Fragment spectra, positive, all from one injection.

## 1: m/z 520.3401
86.0963 39
104.1069 225 C5H14NO+
105.1095 16
124.9990 67 C2H6O4P+
184.0731 999 C5H15NO4P+
185.0758 62
258.1091 28
337.2737 31
502.3297 39
503.3322 14
520.3400 188 precursor
What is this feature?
Lipid: LPC 18:2 (C26H50NO7P, [M+H]+). Elutes at 410 s.

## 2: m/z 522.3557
86.0965 37
104.1064 219 C5H14NO+
105.1100 20
124.9992 65 C2H6O4P+
184.0729 999 C5H15NO4P+
185.0766 54
186.0786 10
258.1089 32
339.2907 40
340.2920 17
504.3457 42
505.3510 14
519.3622 11
522.3574 246 precursor
Identity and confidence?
[M+H]+ of LPC 18:1, C26H52NO7P (rule-based lipid annotation). Elutes at 434 s.

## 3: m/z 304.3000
91.0537 739 C7H7+
119.0858 46 C9H11+
149.0128 47
212.2372 999 C14H30N+
213.2382 160
302.2488 354
304.3005 870 precursor
What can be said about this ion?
Benzododecinium, CCCCCCCCCCCC[N+](C)(C)Cc1ccccc1 or a close isomer (C21H38N, [M]+). Elutes at 417 s.
Possible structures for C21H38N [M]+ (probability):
Benzododecinium, CCCCCCCCCCCC[N+](C)(C)Cc1ccccc1, p=0.94
not listed, p=0.06

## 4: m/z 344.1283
163.0770 39
194.0963 123 C14H12N+
204.0801 148 C15H10N+
205.0856 65
207.0662 36
222.0909 999 C15H12NO+
223.0943 151
232.0750 513 C16H10NO+
233.0812 183
249.0770 31
250.0859 585 C16H12NO2+
251.0904 113
255.0657 61
256.0712 45
284.0684 206
285.0693 32
299.0518 46
300.0598 40
301.0681 32
311.0511 50
315.0486 167
329.0640 105
Identity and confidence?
Ion C22H18NO3+, likely [M+H]+ of C22H17NO3; structure open. Elutes at 340 s.

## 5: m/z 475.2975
145.0308 18
147.1174 15
175.0150 24
177.0560 47
251.0466 877 C12H12O4P+
252.0500 139
253.0433 15
269.0583 16
307.0211 16
307.1090 999 C16H20O4P+
308.1120 174
325.1145 13
363.1721 965 C20H28O4P+
364.1347 20
364.1744 247
365.1781 18
419.2352 89 C24H36O4P+
420.2397 33
457.3149 17
473.3308 56
What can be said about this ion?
Ion C28H44O4P+, likely [M+H]+ of C28H43O4P; structure open. Elutes at 501 s.
Possible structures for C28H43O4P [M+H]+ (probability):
bis(2,4-ditert-butylphenyl) hydrogen phosphate, CC(C)(C)c1ccc(OP(=O)(O)Oc2ccc(C(C)(C)C)cc2C(C)(C)C)c(C(C)(C)C)c1, p=0.30
bis(2,6-ditert-butylphenyl) hydrogen phosphate, CC(C)(C)c1cccc(C(C)(C)C)c1OP(=O)(O)Oc1c(C(C)(C)C)cccc1C(C)(C)C, p=0.07
CC(C)(C)CC(C)(C)c1ccc(OP(=O)(O)Oc2ccc(C(C)(C)CC(C)(C)C)cc2)cc1, p=0.04
bis(3,5-ditert-butylphenyl) hydrogen phosphate, CC(C)(C)c1cc(OP(=O)(O)Oc2cc(C(C)(C)C)cc(C(C)(C)C)c2)cc(C(C)(C)C)c1, p=0.03
not listed, p=0.56

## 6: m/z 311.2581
67.0555 63
81.0691 113 C6H9+
85.0284 999 C4H5O2+
93.0701 82 C7H9+
95.0845 178 C7H11+
107.0861 125 C8H11+
109.1003 213 C8H13+
113.0596 92 C6H9O2+
121.1001 63 C9H13+
123.1155 92 C9H15+
133.1013 122 C10H13+
135.1174 63 C10H15+
147.1183 66
149.0591 156
149.1312 66 C11H17+
161.1332 71
217.1945 69 C16H25+
251.2354 65 C17H31O+
293.1730 90
293.2472 484 C19H33O2+
294.2534 85
311.2578 209 precursor
What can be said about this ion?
The ion is C19H35O3+. Elutes at 435 s.

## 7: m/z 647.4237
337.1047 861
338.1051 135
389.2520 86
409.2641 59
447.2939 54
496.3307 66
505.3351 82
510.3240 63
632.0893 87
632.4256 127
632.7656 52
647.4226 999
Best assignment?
Not annotated. Elutes at 690 s.

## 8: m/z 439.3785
81.0713 322
85.0289 676 C4H5O2+
95.0854 300 C7H11+
97.1008 159 C7H13+
107.0851 243 C8H11+
109.1004 453 C8H13+
119.0854 118 C9H11+
121.1003 219 C9H13+
123.1160 286 C9H15+
135.1137 221
137.1316 123 C10H17+
141.1279 150 C9H17O+
149.1312 169 C11H17+
279.2313 214 C18H31O2+
295.2280 125
327.3051 141 C24H39+
345.3159 211
363.3261 288 C24H43O2+
403.3568 999 C27H47O2+
404.3590 350
421.3680 627 C27H49O3+
422.3725 219
Which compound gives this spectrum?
Ion C27H51O4+, likely [M+H]+ of C27H50O4; structure open. Elutes at 524 s.

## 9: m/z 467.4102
81.0692 155 C6H9+
85.0288 332 C4H5O2+
95.0860 239 C7H11+
109.1020 207
121.1008 208 C9H13+
123.1171 172 C9H15+
135.1161 256 C10H15+
137.1322 119 C10H17+
141.1270 98 C9H17O+
149.1315 91 C11H17+
155.1425 88 C10H19O+
307.2627 150 C20H35O2+
323.2578 106 C20H35O3+
345.3488 106
373.3474 208
374.3530 85
391.3581 262
392.3602 102
431.3886 999 C29H51O2+
432.3910 306
449.3997 528 C29H53O3+
450.4026 300
What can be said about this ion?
Ion C29H55O4+, likely [M+H]+ of C29H54O4; structure open. Elutes at 556 s.

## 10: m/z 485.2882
71.0853 12
81.0702 15
85.0999 25
95.0875 17
98.9833 59
109.1003 26 C8H13+
123.1157 15
137.1319 15
155.0101 101 C3H8O5P+
173.0211 56 C3H10O6P+
239.2355 48 C16H31O+
247.0573 28 C6H16O8P+
257.2454 14
313.2738 999 C19H37O3+
314.2778 257
315.2802 23
483.3010 13
Best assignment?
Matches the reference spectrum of LPG 16:0: C22H45O9P, ion [M+H]+. Elutes at 428 s.

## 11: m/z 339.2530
81.0700 145 C6H9+
85.0287 999 C4H5O2+
93.0688 148 C7H9+
95.0850 371 C7H11+
107.0851 158 C8H11+
109.0981 114
113.0597 155 C6H9O2+
121.1012 273 C9H13+
125.0961 125 C8H13O+
133.1007 150 C10H13+
135.1156 152 C10H15+
147.1184 130
217.1947 160 C16H25+
235.2042 281 C16H27O+
261.2199 181 C18H29O+
263.2045 139
279.2308 823 C18H31O2+
280.2334 121
293.2471 468 C19H33O2+
321.2411 545 C20H33O3+
322.2480 177 C20H34O3+•
337.1057 284
What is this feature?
Ion C20H35O4+, likely [M+H]+ of C20H34O4; structure open. Elutes at 442 s.
Possible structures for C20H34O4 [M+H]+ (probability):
icosane-2,4,17,19-tetrone, CC(=O)CC(=O)CCCCCCCCCCCCC(=O)CC(C)=O, p=0.15
not listed, p=0.85

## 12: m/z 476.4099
110.0597 89 C6H8NO+
112.0758 84 C6H10NO+
124.0760 219 C7H10NO+
128.0716 102
136.0371 56
138.0547 267 C7H8NO2+
140.0684 187
148.0771 38
150.0905 41 C9H12NO+
154.0506 67
166.0850 205 C9H12NO2+
176.1073 43 C11H14NO+
388.3915 51 C27H50N+
412.3911 91 C29H50N+
430.4038 92 C29H52NO+
431.4097 92 C29H53NO+•
440.3868 168 C30H50NO+
441.3954 61
458.3982 702 C30H52NO2+
459.4051 250 C30H53NO2+•
474.4358 53
476.4093 999 precursor
What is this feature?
The ion is C30H54NO3+. Elutes at 610 s.

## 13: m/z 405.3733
81.0701 68 C6H9+
85.0285 480 C4H5O2+
93.0690 23 C7H9+
95.0499 24
95.0844 74 C7H11+
107.0854 26 C8H11+
109.1019 70
113.0567 92
119.0856 23 C9H11+
121.1006 44 C9H13+
123.0799 23 C8H11O+
123.1169 24 C9H15+
133.1010 51 C10H13+
135.1173 46 C10H15+
147.1127 36
151.1463 22
163.1492 32
321.2906 30
347.3275 68
361.3413 26
363.3620 32 C25H47O+
405.3731 999 precursor
What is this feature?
The ion is C27H49O2+. Elutes at 666 s.
Possible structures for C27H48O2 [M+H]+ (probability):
2-[(Z)-henicos-12-enyl]-6-methyl-2,3-dihydropyran-4-one, CCCCCCCCC=CCCCCCCCCCCCC1CC(=O)C=C(C)O1, p=0.23
not listed, p=0.77

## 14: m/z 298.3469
131.0005 5
156.1756 12
158.1903 111 C10H24N+
159.1937 14
184.2073 17
186.2211 110 C12H28N+
187.2261 25
298.3471 999 precursor
Which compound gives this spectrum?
The ion is C20H44N+. Class: Organonitrogen compounds. Elutes at 442 s.

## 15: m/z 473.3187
147.1148 17
173.0346 29
249.0675 237 C13H14O3P+
250.0714 25
305.1301 618 C17H22O3P+
306.1325 100
307.1390 13
361.1928 999 C21H30O3P+
362.1960 266
363.1983 29
417.2550 213 C25H38O3P+
418.1996 11
418.2600 71
432.4201 19
473.3193 28 precursor
Best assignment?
Ion C29H46O3P+, likely [M+H]+ of C29H45O3P; structure open. Elutes at 589 s.
Possible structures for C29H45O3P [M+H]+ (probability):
CC(C)(C)c1ccc(OP(C)(=O)Oc2ccc(C(C)(C)C)cc2C(C)(C)C)c(C(C)(C)C)c1, p=0.25
bis(2,4-ditert-butylphenyl) methyl phosphite, COP(Oc1ccc(C(C)(C)C)cc1C(C)(C)C)Oc1ccc(C(C)(C)C)cc1C(C)(C)C, p=0.14
Cc1cc(C(C)(C)C)c(OP(O)Oc2ccc(C(C)(C)C)cc2C(C)(C)C)c(C(C)(C)C)c1, p=0.11
not listed, p=0.50

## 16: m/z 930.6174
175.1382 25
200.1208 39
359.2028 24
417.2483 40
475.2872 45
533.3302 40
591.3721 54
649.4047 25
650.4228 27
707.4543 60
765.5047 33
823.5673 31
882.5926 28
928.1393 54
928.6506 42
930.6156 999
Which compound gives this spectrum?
Not annotated. Elutes at 678 s.

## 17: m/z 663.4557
307.1071 13
327.0784 11
363.1741 14
383.1391 52 C22H24O4P+
384.1432 30
389.2554 11
439.2031 289 C26H32O4P+
440.2044 91
495.2666 999 C30H40O4P+
495.3733 12
496.2693 337
497.2754 46
551.3296 822
552.3314 330
553.3382 62
563.3765 16
607.3902 491 C38H56O4P+
608.3954 172
609.3967 46
663.4547 201 precursor
Identity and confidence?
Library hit: Tris(2,4-di-tert-butylphenyl)phosphate; C42H63O4P; [M+H]+; CC(C)(C)c1ccc(OP(=O)(Oc2ccc(C(C)(C)C)cc2C(C)(C)C)Oc2ccc(C(C)(C)C)cc2C(C)(C)C)c(C(C)(C)C)c1. Regioisomers cannot be ruled out by MS2. Elutes at 709 s.

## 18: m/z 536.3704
86.0952 23
104.1070 226 C5H14NO+
105.1081 27
124.9963 35
184.0730 999 C5H15NO4P+
185.0769 51
243.0609 14
258.1094 45 C8H21NO6P+
353.3053 48 C22H41O3+
354.3066 17
459.2820 15
518.3557 70
519.3671 14
536.3715 336 precursor
What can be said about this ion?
Fragments are those of a lysophosphatidylcholine. Mass fits LPC 19:1, C27H54NO7P, as [M+H]+. The chain is known only by its carbons and double bonds. Elutes at 453 s.

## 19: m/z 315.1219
105.0332 370 C7H5O+
131.0014 90
149.0135 166
149.0590 999 C9H9O2+
150.0618 91
164.9825 40
167.0206 66
192.9112 66
221.0287 41
239.0372 54
Annotation?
Diethylene glycol dibenzoate, O=C(OCCOCCOC(=O)c1ccccc1)c1ccccc1 or a close isomer (C18H18O5, [M+H]+). Elutes at 808 s.
Possible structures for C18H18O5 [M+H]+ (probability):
Diethylene glycol dibenzoate, O=C(OCCOCCOC(=O)c1ccccc1)c1ccccc1, p=0.41
not listed, p=0.59

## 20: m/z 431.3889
81.0701 112 C6H9+
83.0855 66 C6H11+
85.0284 682 C4H5O2+
93.0698 45 C7H9+
95.0854 239 C7H11+
97.1009 81 C7H13+
107.0850 87 C8H11+
109.1009 172 C8H13+
113.0594 95 C6H9O2+
121.1007 100 C9H13+
123.1163 74 C9H15+
131.0856 39 C10H11+
133.1004 58 C10H13+
135.1163 98 C10H15+
137.1318 46 C10H17+
147.1159 62 C11H15+
149.1313 53 C11H17+
279.2315 49 C18H31O2+
319.2628 42 C21H35O2+
355.3358 45 C26H43+
373.3467 92 C26H45O+
431.3892 999 precursor
What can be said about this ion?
The ion is C29H51O2+. Elutes at 603 s.

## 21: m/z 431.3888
81.0710 119
83.0856 127 C6H11+
85.0286 643 C4H5O2+
95.0852 240 C7H11+
97.0651 63 C6H9O+
97.1012 72 C7H13+
107.0861 123 C8H11+
109.1006 181 C8H13+
113.0599 92 C6H9O2+
121.0996 122
123.1167 113 C9H15+
133.1010 63 C10H13+
135.1151 77
137.1323 85 C10H17+
147.1178 60
149.1299 112
161.1316 66 C12H17+
293.2491 73
373.3511 102
411.3658 60
429.3717 186
431.3892 999 precursor
Best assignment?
The ion is C29H51O2+. Elutes at 598 s.

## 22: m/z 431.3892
81.0703 104 C6H9+
83.0855 72 C6H11+
85.0287 485 C4H5O2+
95.0857 132 C7H11+
97.1019 80 C7H13+
107.0855 70 C8H11+
109.1010 195 C8H13+
113.0595 95 C6H9O2+
121.1002 77 C9H13+
123.1164 112 C9H15+
133.1010 48 C10H13+
135.1175 123
137.1298 44
147.1168 48 C11H15+
149.1313 71 C11H17+
159.1181 43
265.2167 59
279.2287 47
293.2491 44
373.3446 91 C26H45O+
429.3730 89
431.3890 999 precursor
Best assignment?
The ion is C29H51O2+. Elutes at 597 s.

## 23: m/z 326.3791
184.2051 26 C12H26N+
186.2214 176 C12H28N+
187.2251 25
326.3779 999 precursor
Which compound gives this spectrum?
Didecyl-dimethylammonium, CCCCCCCCCC[N+](C)(C)CCCCCCCCCC or a close isomer (C22H48N, [M]+). Elutes at 479 s.
Possible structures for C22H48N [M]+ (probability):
Didecyl-dimethylammonium, CCCCCCCCCC[N+](C)(C)CCCCCCCCCC, p=0.96
not listed, p=0.04

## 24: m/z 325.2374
81.0701 104 C6H9+
85.0286 999 C4H5O2+
93.0691 131 C7H9+
95.0858 175 C7H11+
109.1003 120 C8H13+
113.0608 94
121.1006 221 C9H13+
123.1162 79 C9H15+
133.1036 116
135.1171 171 C10H15+
147.1179 172
151.1113 79 C10H15O+
203.1804 140
221.1905 75
223.2064 79
237.2204 90 C16H29O+
247.2052 116 C17H27O+
265.2159 679 C17H29O2+
279.2321 435 C18H31O2+
280.2345 90
307.2269 675 C19H31O3+
308.2294 112
Which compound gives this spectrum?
Ion C19H33O4+, likely [M+H]+ of C19H32O4; structure open. Elutes at 420 s.
Possible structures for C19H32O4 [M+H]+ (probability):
nonadecane-2,4,16,18-tetrone, CC(=O)CC(=O)CCCCCCCCCCCC(=O)CC(C)=O, p=0.35
not listed, p=0.65

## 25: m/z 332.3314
91.0545 710 C7H7+
92.0571 76
105.0333 101
149.0594 660
150.0636 81
153.0022 47
240.2686 917 C16H34N+
241.2701 119
332.3319 999 precursor
Which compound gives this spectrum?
The ion is C23H42N+. Class: Benzene and substituted derivatives. Elutes at 460 s.

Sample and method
Source given for the study: food metagenome
MS platform: maXis
Study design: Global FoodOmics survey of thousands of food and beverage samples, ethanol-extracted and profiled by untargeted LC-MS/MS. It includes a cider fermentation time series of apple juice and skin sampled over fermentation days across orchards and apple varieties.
Extract: ethanol-water
Material: food
Method: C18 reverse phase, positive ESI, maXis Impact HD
Data set: GFOP - Food - Plate1-26;28
Keywords: Food, Global FoodOmics, GFOP, Beverage
